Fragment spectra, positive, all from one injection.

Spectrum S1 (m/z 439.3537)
195.1866:3 196.1699:100[C12H22NO+] 210.1854:16[C13H24NO+] 213.1967:36[C12H25N2O+] 226.1808:10[C13H24NO2+] 403.3311:10[C25H43N2O2+ loss of 2 H2O] 404.3173:5[C25H42NO3+ loss of H2O + NH3] 421.3443:7[C25H45N2O3+ loss of H2O] 439.3548:5[C25H47N2O4+ (precursor)]
Call: Ion formula C25H47N2O4+; adduct and structure open. (p = 0.94). Retention time: 9.1 min.

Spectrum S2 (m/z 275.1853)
85.0652:9[C5H9O+] 95.0857:14[C7H11+] 109.1014:79[C8H13+] 111.0809:4[C7H11O+] 119.0857:16[C9H11+] 137.0963:43[C9H13O+] 155.1069:53[C9H15O2+] 173.1176:100[C9H17O3+] 183.1384:16[C11H19O2+ loss of C3H8O3] 201.1488:44[C11H21O3+ loss of C3H6O2] 215.1073:6 229.1803:75[C13H25O3+ loss of CH2O2]
Call: Likely formula C14H26O5 ([M+H]+, ion C14H27O5+). Likely class: Fatty Acyls. (p = 0.97). Retention time: 9.2 min.
Structure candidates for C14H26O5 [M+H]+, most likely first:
diethyl 2-hydroxydecanedioate, CCOC(=O)CCCCCCCC(O)C(=O)OCC 21%
not listed 79%

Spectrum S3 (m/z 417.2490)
83.0859:3 97.1014:26[C7H13+] 107.0857:3 109.1017:5[C8H13+] 125.0964:38[C8H13O+] 153.0919:3 171.1017:11[C9H15O3+] 189.1123:48[C9H17O4+] 227.1285:80[C12H19O4+] 245.1385:100[C12H21O5+] 245.1636:3 249.0790:3 399.2379:6[C21H35O7+ loss of H2O]
Call: Ion formula probably C21H37O8+. (p = 0.79). Retention time: 9.2 min.

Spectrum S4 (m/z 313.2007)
81.0703:7[C6H9+] 83.0495:23[C5H7O+] 83.0859:14[C6H11+] 93.0701:9[C7H9+] 95.0857:8[C7H11+] 100.0759:7 101.0600:75[C5H9O2+] 107.0857:8[C8H11+] 109.1012:4[C8H13+] 111.0443:100[C6H7O2+] 111.0807:6[C7H11O+] 121.1014:8[C9H13+] 129.0549:55[C6H9O3+] 147.0655:21[C6H11O4+] 149.1329:42[C11H17+] 167.1435:33[C11H19O+] 185.1541:9[C11H21O2+] 272.2584:19 295.1902:6[C17H27O4+ loss of H2O]
Call: Ion formula C17H29O5+; adduct and structure open. (p = 0.99). Retention time: 9.2 min.

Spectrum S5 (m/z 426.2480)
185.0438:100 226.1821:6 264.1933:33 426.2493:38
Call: No confident match or formula. Retention time: 9.3 min.

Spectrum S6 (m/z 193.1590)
79.0546:7[C6H7+] 81.0702:24[C6H9+] 83.0494:3[C5H7O+] 83.0859:4[C6H11+] 85.0650:3[C5H9O+] 91.0544:9[C7H7+] 93.0701:19[C7H9+] 95.0858:38[C7H11+ loss of C6H10O] 97.0651:7[C6H9O+ loss of C7H12] 99.0808:3[C6H11O+ loss of C7H10] 105.0701:12[C8H9+ loss of C5H12O] 107.0858:15[C8H11+ loss of C5H10O] 109.1015:23[C8H13+ loss of C5H8O] 111.0808:6[C7H11O+ loss of C6H10] 119.0858:28[C9H11+ loss of C4H10O] 121.1015:9[C9H13+ loss of C4H8O] 123.0808:4[C8H11O+ loss of C5H10] 133.1015:28[C10H13+ loss of C3H8O] 135.1171:10[C10H15+ loss of C3H6O] 137.0965:5[C9H13O+ loss of C4H8] 147.1172:15[C11H15+ loss of C2H6O] 149.1330:15[C11H17+ loss of C2H4O] 175.1486:87[C13H19+ loss of H2O] 193.1591:100[C13H21O+ (precursor)]
Call: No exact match. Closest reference: FA 14:1 ([M+H-H2O]+ 209.1900), shifted by -16.0313 (-CH4). That gives C13H21O+. Retention time: 9.4 min.

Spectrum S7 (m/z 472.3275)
83.0858:6[C6H11+] 97.1014:18[C7H13+] 107.0858:6[C8H11+] 125.0963:29[C8H13O+] 171.1017:10[C9H15O3+] 175.1482:4[C13H19+] 189.1126:34[C9H17O4+] 210.1856:17[C13H24NO+] 227.1285:42[C12H19O4+] 228.1966:9[C13H26NO2+] 245.1388:100[C12H21O5+] 302.2341:4
Call: Ion formula probably C25H46NO7+. (p = 0.53). Retention time: 9.4 min.

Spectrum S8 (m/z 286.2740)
86.0603:5[C4H8NO+] 100.0759:13[C5H10NO+] 268.2295:6 268.2637:100[C17H34NO+ loss of H2O] 286.2741:35[C17H36NO2+ (precursor)]
Call: Likely formula C17H35NO2 ([M+H]+, ion C17H36NO2+). (p = 0.88). Retention time: 9.4 min.

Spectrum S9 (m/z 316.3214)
81.0701:1[C6H9+] 86.0966:1[C5H12N+] 88.0757:1 95.0855:1[C7H11+] 97.1013:1 98.0966:1 100.1123:12[C6H14N+] 115.0868:1 116.1071:2[C6H14NO+] 142.1594:16[C9H20N+] 165.0701:1 168.1751:5[C11H22N+] 186.1857:9[C11H24NO+] 217.1953:1 244.2637:1[C15H34NO+ loss of C4H8O] 263.1996:1 270.2800:3[C17H36NO+ loss of C2H6O] 281.2108:5 298.3115:1 316.3207:100[C19H42NO2+ (precursor)]
Call: Likely formula C19H41NO2 ([M+H]+, ion C19H42NO2+). (p = 0.95). Retention time: 9.5 min.
Structure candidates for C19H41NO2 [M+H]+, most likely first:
1-(dibutylamino)-3-octoxypropan-2-ol, CCCCCCCCOCC(O)CN(CCCC)CCCC 41%
not listed 59%

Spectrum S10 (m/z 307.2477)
81.0701:4[C6H9+] 89.0600:100[C4H9O2+] 91.0548:4 107.0702:7[C4H11O3+] 109.1015:4 133.0863:44[C6H13O3+] 133.1016:10[C10H13+] 134.0970:4 143.0856:3 151.0970:4[C6H15O4+] 151.1120:4 161.0965:18 177.1123:10[C8H17O4+] 179.1075:13 189.0918:5 195.1228:47[C8H19O5+] 207.1021:10 215.0844:7 216.1314:3 261.0891:4 279.0983:5 289.1812:4 289.2184:9
Call: Likely formula C16H34O5 ([M+H]+, ion C16H35O5+). (p = 0.94). Retention time: 9.5 min.
Structure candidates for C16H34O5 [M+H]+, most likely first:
CCCCCCCCOCCOCCOCCOCCO 28%
not listed 72%

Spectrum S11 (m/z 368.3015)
81.0702:5[C6H9+] 89.0600:100[C4H9O2+] 93.0702:5[C7H9+] 95.0859:7[C7H11+] 107.0859:5[C8H11+] 133.0862:67[C6H13O3+] 135.1172:5[C10H15+] 151.0969:5[C6H15O4+] 154.1232:5[C9H16NO+] 172.1336:5[C9H18NO2+] 177.1127:10[C8H17O4+] 195.1228:4[C8H19O5+] 201.1856:5[C12H25O2+] 239.1494:53[C10H23O6+] 287.2368:5 297.2217:4 305.2476:4 315.2319:21 332.2594:4 333.2424:18 350.2729:3 351.2771:29
Call: Likely formula C18H38O6 ([M+NH4]+, ion C18H42NO6+). Likely class: Organooxygen compounds. (p = 0.97). Retention time: 9.6 min.
Structure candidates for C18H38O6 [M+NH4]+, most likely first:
3,6,9,12,15-Pentaoxatricosan-1-ol, CCCCCCCCOCCOCCOCCOCCOCCO 43%
not listed 57%

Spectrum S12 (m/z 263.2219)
89.0600:100 107.0704:3 133.0862:24 151.0968:29[C6H15O4+]
Call: Ion formula C14H31O4+; adduct and structure open. (p = 1.00). Retention time: 9.6 min.

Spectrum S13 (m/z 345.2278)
81.0702:11[C6H9+] 83.0494:16[C5H7O+] 83.0858:9[C6H11+] 93.0701:5[C7H9+] 95.0857:6[C7H11+] 97.0650:5[C6H9O+] 97.1014:8[C7H13+] 101.0599:76[C5H9O2+] 107.0857:9[C8H11+] 109.1013:3 111.0443:100[C6H7O2+] 111.0805:4 121.1014:8[C9H13+] 125.0964:5[C8H13O+] 129.0548:62[C6H9O3+] 135.1169:3 147.0654:34[C6H11O4+] 163.1485:44[C12H19+] 181.1590:41[C12H21O+] 199.1695:34[C12H23O2+] 309.2061:10[C18H29O4+ loss of 2 H2O] 327.2167:6[C18H31O5+ loss of H2O]
Call: Likely formula C18H32O6 ([M+H]+, ion C18H33O6+). (p = 0.99). Retention time: 9.6 min.
Structure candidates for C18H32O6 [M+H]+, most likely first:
O=C(O)CCCCCCCCCCCOC(=O)CCCCC(=O)O (in silico) 12%
not listed 88%

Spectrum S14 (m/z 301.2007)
81.0703:15[C6H9+] 83.0859:4[C6H11+] 93.0702:9[C7H9+] 95.0858:17[C7H11+] 97.0651:5[C6H9O+] 99.0443:100[C5H7O2+] 101.0602:5[C5H9O2+] 107.0857:11[C8H11+] 109.1013:15[C8H13+] 111.0443:11[C6H7O2+] 123.1173:4 129.0545:8[C6H9O3+] 131.0706:28[C6H11O3+] 131.0857:17[C10H11+] 135.1171:22[C10H15+] 153.1277:26[C10H17O+] 187.1484:4 251.1647:5[C15H23O3+ loss of CH6O2] 255.1747:15
Call: Ion formula C16H29O5+; adduct and structure open. (p = 0.92). Retention time: 9.6 min.

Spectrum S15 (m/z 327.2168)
81.0702:12[C6H9+] 83.0494:19[C5H7O+] 83.0859:12[C6H11+] 93.0701:6[C7H9+] 95.0857:9[C7H11+] 97.0650:4 97.1014:8[C7H13+] 101.0600:78[C5H9O2+] 107.0857:10[C8H11+] 109.1014:4[C8H13+] 111.0443:100[C6H7O2+] 111.0805:4[C7H11O+] 121.1014:9[C9H13+] 125.0964:4[C8H13O+] 129.0548:50[C6H9O3+] 135.1172:4 147.0654:20[C6H11O4+] 163.1485:39[C12H19+] 181.1590:27[C12H21O+] 199.1695:10[C12H23O2+] 309.2061:5[C18H29O4+ loss of H2O]
Call: Ion formula probably C18H31O5+. (p = 0.85). Retention time: 9.6 min.

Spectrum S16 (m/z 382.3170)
97.1015:5[C7H13+] 101.0959:10[C6H13O+] 115.1120:62[C7H15O+] 117.0913:41[C6H13O2+] 173.1540:100[C10H21O2+] 175.1338:8[C9H19O3+] 193.0634:17 231.1956:7 365.2907:36[C19H41O6+ loss of NH3]
Call: Likely formula C19H40O6 ([M+NH4]+, ion C19H44NO6+). (p = 0.98). Retention time: 9.6 min.
Structure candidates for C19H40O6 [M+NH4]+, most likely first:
5,8,11,14-tetramethyl-4,7,10,13,16-pentaoxaicosan-2-ol, CCCCOCC(C)OCC(C)OCC(C)OCC(C)OCC(C)O 47%
CCCCOC(C)COC(C)COC(C)COC(C)COC(C)CO 11%
CC(C)COC(C)COC(C)COC(C)COC(C)COC(C)CO 9%
not listed 33%

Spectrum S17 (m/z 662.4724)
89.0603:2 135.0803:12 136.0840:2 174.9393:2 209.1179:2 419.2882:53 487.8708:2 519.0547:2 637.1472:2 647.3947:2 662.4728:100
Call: Unknown. Retention time: 9.6 min.

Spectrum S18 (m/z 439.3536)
95.0857:3 180.1747:3 195.1860:7[C12H23N2+] 196.1700:100[C12H22NO+] 210.1857:43[C13H24NO+] 213.1966:29[C12H25N2O+] 226.1806:7[C13H24NO2+] 227.2127:10[C13H27N2O+] 403.3330:9[C25H43N2O2+ loss of 2 H2O] 404.3164:6[C25H42NO3+ loss of H2O + NH3] 421.3438:9[C25H45N2O3+ loss of H2O] 422.3281:5[C25H44NO4+ loss of NH3] 439.3543:10[C25H47N2O4+ (precursor)]
Call: Ion formula C25H47N2O4+; adduct and structure open. (p = 0.94). Retention time: 9.7 min.

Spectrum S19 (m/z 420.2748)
83.0860:3 89.0600:6 95.0858:5[C7H11+] 107.0493:3 107.0857:5[C8H11+] 109.1013:3 121.1015:5[C9H13+] 133.0860:3 135.0807:69[C9H11O+] 135.1170:18[C10H15+] 175.1122:19[C12H15O+] 185.0812:3 191.1797:9[C14H23+] 193.1227:100[C12H17O2+] 195.1231:12[C8H19O5+] 203.0916:5[C9H15O5+] 251.1646:24[C15H23O3+] 309.1847:3 420.2767:8[C24H38NO5+ (precursor)]
Call: Ion formula C24H38NO5+; adduct and structure open. (p = 1.00). Retention time: 9.7 min.

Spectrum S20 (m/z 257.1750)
79.0544:4 81.0702:7[C6H9+] 91.0544:21[C7H7+] 93.0699:4[C7H9+] 99.0442:9[C5H7O2+] 105.0701:8[C8H9+] 107.0856:6[C8H11+] 109.1015:5[C8H13+] 119.0857:4 123.1171:5[C9H15+] 133.1014:42[C10H13+] 143.0862:3 151.1120:9[C10H15O+] 161.0966:6[C11H13O+ loss of C3H12O3] 165.1275:4[C11H17O+ loss of C3H8O3] 179.1071:11[C11H15O2+ loss of C3H10O2] 183.1384:5[C11H19O2+ loss of C3H6O2] 211.1333:100[C12H19O3+ loss of C2H6O] 240.0969:11
Call: Ion formula C14H25O4+; adduct and structure open. (p = 1.00). Retention time: 9.7 min.

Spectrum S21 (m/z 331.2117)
81.0701:5[C6H9+] 83.0495:15[C5H7O+] 83.0859:4 93.0701:5[C7H9+] 95.0858:6[C7H11+] 97.0650:12[C6H9O+] 101.0600:27[C5H9O2+] 107.0857:5[C8H11+] 111.0443:100[C6H7O2+] 115.0756:37[C6H11O2+] 129.0549:49[C6H9O3+] 135.1171:26[C10H15+] 143.0706:36[C7H11O3+] 147.0654:14[C6H11O4+] 153.1277:34[C10H17O+] 159.1021:6[C8H15O3+] 161.0812:29[C7H13O4+] 171.1385:7[C10H19O2+] 185.1539:13[C11H21O2+] 263.2025:4 281.1744:10[C16H25O4+ loss of CH6O2] 297.9227:4 299.1855:5[C16H27O5+ loss of CH4O]
Call: Ion formula C17H31O6+; adduct and structure open. (p = 1.00). Retention time: 9.7 min.

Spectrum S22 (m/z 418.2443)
101.0600:6[C5H9O2+] 111.0443:24[C6H7O2+] 129.0548:16[C6H9O3+] 147.0653:5[C6H11O4+] 183.1018:7[C10H15O3+] 201.1124:61[C10H17O4+] 229.1434:4[C12H21O4+] 255.1592:6[C14H23O4+] 273.1699:8[C14H25O5+] 401.2178:100[C20H33O8+ loss of NH3]
Call: Ion formula C20H36NO8+; adduct and structure open. (p = 1.00). Retention time: 9.7 min.

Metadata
Mass spectrometer: Q-Exactive
Sample: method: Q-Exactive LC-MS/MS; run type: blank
Title: DOM Scripps Pier - 02162016
Accession: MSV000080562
